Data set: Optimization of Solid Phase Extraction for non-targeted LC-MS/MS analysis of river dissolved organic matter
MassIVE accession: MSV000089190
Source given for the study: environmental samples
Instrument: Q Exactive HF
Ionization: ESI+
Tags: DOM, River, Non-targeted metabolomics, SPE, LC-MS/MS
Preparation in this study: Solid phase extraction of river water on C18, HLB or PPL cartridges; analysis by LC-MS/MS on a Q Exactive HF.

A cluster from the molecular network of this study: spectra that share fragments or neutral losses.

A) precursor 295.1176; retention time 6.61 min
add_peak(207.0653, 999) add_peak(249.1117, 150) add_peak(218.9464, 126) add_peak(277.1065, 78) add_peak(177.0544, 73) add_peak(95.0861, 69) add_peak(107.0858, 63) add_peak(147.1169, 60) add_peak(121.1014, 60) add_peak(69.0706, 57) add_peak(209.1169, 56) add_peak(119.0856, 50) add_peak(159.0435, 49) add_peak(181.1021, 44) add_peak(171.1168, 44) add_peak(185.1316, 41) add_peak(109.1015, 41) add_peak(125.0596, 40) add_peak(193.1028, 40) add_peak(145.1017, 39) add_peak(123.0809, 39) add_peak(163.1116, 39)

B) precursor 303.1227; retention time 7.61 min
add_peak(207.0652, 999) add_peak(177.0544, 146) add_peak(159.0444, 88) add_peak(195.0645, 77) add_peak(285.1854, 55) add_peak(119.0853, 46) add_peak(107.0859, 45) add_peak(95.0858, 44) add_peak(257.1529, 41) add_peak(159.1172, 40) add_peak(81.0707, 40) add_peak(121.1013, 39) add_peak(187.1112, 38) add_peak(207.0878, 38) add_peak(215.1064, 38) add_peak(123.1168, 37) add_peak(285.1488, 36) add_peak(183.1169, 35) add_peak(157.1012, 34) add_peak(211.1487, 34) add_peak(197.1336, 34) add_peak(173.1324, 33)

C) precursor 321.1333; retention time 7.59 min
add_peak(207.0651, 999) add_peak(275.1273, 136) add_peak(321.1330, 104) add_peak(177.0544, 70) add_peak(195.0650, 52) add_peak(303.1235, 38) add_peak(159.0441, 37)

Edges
B to C: +18.0106, +H2O
A to C: +26.0157, +C2H2

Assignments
B: mycophenolic acid, COc1c(C)c2c(c(O)c1CC=C(C)CCC(=O)O)C(=O)OC2 or a close isomer (C17H20O6, [M+H-H2O]+).
C: [M+H]+ of mycophenolic acid (C17H20O6); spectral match. COc1c(C)c2c(c(O)c1CC=C(C)CCC(=O)O)C(=O)OC2. Belongs to Organoheterocyclic compounds / Isocoumarans.
A: C15H19O6+; most likely C15H18O6 as [M+H]+. No structure assigned.
